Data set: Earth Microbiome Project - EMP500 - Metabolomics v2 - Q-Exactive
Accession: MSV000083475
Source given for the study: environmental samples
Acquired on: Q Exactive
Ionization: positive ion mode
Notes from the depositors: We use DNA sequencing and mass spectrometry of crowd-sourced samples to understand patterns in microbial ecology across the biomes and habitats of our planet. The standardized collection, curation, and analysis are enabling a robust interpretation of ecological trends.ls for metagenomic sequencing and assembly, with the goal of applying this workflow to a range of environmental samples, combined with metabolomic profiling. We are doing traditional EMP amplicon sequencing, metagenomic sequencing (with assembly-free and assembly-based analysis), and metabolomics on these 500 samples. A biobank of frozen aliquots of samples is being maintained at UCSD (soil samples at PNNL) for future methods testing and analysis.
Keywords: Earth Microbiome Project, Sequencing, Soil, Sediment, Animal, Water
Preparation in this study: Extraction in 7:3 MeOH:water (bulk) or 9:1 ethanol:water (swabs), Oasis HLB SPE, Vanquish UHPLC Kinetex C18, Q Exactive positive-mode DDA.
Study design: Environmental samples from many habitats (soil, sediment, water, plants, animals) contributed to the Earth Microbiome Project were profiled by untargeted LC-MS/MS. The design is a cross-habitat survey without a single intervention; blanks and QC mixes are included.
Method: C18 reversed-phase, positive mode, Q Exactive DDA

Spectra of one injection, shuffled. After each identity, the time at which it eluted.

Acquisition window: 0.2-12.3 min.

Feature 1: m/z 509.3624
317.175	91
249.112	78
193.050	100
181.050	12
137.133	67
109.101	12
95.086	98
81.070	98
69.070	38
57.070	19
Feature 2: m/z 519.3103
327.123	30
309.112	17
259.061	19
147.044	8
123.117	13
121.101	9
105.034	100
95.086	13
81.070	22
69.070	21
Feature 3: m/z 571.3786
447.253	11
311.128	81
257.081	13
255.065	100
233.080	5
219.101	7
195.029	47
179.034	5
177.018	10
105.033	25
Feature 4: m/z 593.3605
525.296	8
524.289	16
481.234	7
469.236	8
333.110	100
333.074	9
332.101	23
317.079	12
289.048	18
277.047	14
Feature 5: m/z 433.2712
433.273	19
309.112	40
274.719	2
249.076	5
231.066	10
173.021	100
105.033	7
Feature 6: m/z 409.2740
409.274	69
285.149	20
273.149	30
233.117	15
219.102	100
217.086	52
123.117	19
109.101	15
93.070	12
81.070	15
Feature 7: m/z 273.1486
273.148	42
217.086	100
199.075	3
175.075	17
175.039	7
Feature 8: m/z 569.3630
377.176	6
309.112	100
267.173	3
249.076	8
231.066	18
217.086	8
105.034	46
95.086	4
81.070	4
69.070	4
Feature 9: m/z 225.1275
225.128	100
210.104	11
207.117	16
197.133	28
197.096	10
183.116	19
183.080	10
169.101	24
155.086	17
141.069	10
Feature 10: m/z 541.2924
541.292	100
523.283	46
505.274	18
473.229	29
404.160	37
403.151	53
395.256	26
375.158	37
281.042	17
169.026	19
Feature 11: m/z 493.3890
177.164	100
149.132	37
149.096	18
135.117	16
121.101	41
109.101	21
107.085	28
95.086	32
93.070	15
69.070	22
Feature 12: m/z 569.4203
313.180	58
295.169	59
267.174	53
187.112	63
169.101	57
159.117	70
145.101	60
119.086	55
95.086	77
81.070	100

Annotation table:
1 (509.3624): Best ion formula, uncertain: C33H49O4+. tR 517 s.
Annotated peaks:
317.175: C19H25O4+
249.112: C14H17O4+
193.050: C10H9O4+
181.050: C9H9O4+
137.133: C10H17+
109.101: C8H13+
95.086: C7H11+
81.070: C6H9+
69.070: C5H9+
57.070: C4H9+
2 (519.3103): The ion is C33H43O5+. tR 517 s.
Annotated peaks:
327.123: C19H19O5+
309.112: C19H17O4+
259.061: C14H11O5+
147.044: C9H7O2+
123.117: C9H15+
105.034: C7H5O+
95.086: C7H11+
81.070: C6H9+
69.070: C5H9+
3 (571.3786): The ion is C38H51O4+. tR 524 s.
Annotated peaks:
447.253: C29H35O4+
311.128: C19H19O4+
257.081: C15H13O4+
255.065: C15H11O4+
233.080: C13H13O4+
219.101: C13H15O3+
179.034: C9H7O4+
177.018: C9H5O4+
105.033: C7H5O+
4 (593.3605): Likely formula C38H50O4 ([M+Na]+, ion C38H50NaO4+). tR 525 s.
Annotated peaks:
524.289: C33H41NaO4+•
481.234: C30H34NaO4+
333.110: C19H18NaO4+
332.101: C19H17NaO4+•
317.079: C18H14NaO4+
289.048: C16H10NaO4+
277.047: C15H10NaO4+
Candidates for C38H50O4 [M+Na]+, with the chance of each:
13,14-didehydoxyisogarcinol, CC(C)=CCC1CC23CC(CC=C(C)C)C(C)(C)C(CC=C(C)C)(C(=O)C(C(=O)c4ccccc4)=C2OC1(C)C)C3=O: 0.06
CC(C)=CCCC1(C)C(CC=C(C)C)CC2(CC=C(C)C)C(=O)C(CC=C(C)C)=C(O)C1(C(=O)c1ccccc1)C2=O (in silico): 0.06
CC(C)=CCCC1(C)C(CC=C(C)C)CC2(CC=C(C)C)C(=O)C1(CC=C(C)C)C(=O)C(C(=O)c1ccccc1)=C2O: 0.06
something else: 0.82
5 (433.2712): The ion is C27H38NaO3+. Another ion of the same compound would help confirm this. tR 528 s.
Annotated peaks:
433.273: C27H38NaO3+ (precursor)
173.021: C8H6NaO3+
105.033: C7H5O+
6 (409.2740): Level 3: related to the [M+H-H2O]+ ion of 4-hydroxy-3-[(2E,6E)-4-hydroxy-3,7,11-trimethyldodeca-2,6,10-trienyl]benzoic acid, CC(C)=CCCC(C)=CCC(O)C(C)=CCc1cc(C(=O)O)ccc1O, with +C5H8 (+68.0626 Da). Ion formula C27H37O3+. The formula is firmer than the structure. tR 552 s.
Annotated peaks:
409.274: C27H37O3+ (precursor)
285.149: C18H21O3+
233.117: C14H17O3+
219.102: C13H15O3+
217.086: C13H13O3+
123.117: C9H15+
109.101: C8H13+
93.070: C7H9+
81.070: C6H9+
7 (273.1486): The ion is C17H21O3+. tR 543 s.
Annotated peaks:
273.148: C17H21O3+ (precursor)
217.086: C13H13O3+ (loss of C4H8)
175.075: C11H11O2+ (loss of C6H10O)
175.039: C10H7O3+ (loss of C7H14)
8 (569.3630): The ion is C38H49O4+. tR 553 s.
Annotated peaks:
377.176: C24H25O4+
309.112: C19H17O4+
231.066: C13H11O4+
217.086: C13H13O3+
105.034: C7H5O+
9 (225.1275): The ion is C16H17O+. tR 533 s.
Annotated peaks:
225.128: C16H17O+ (precursor)
210.104: C15H14O+•
207.117: C16H15+ (loss of H2O)
197.133: C15H17+ (loss of CO)
197.096: C14H13O+ (loss of C2H4)
183.116: C14H15+ (loss of C2H2O)
183.080: C13H11O+ (loss of C3H6)
169.101: C13H13+ (loss of C3H4O)
155.086: C12H11+ (loss of C4H6O)
141.069: C11H9+ (loss of C5H8O)
10 (541.2924): Likely formula C33H42O5 ([M+Na]+, ion C33H42NaO5+). tR 516 s.
Annotated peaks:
541.292: C33H42NaO5+ (precursor)
523.283: C33H40NaO4+ (loss of H2O)
473.229: C28H34NaO5+ (loss of C5H8)
404.160: C23H25NaO5+•
403.151: C23H24NaO5+
395.256: C24H36NaO3+
375.158: C24H23O4+
281.042: C14H10NaO5+
169.026: C9H6NaO2+
11 (493.3890): The ion is C30H53O5+. tR 520 s.
Annotated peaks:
177.164: C13H21+
149.132: C11H17+
149.096: C10H13O+
109.101: C8H13+
107.085: C8H11+
95.086: C7H11+
93.070: C7H9+
69.070: C5H9+
12 (569.4203): The ion is C36H57O5+. tR 528 s.
Annotated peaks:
313.180: C20H25O3+
295.169: C20H23O2+
267.174: C19H23O+
187.112: C13H15O+
169.101: C13H13+
119.086: C9H11+
95.086: C7H11+
81.070: C6H9+
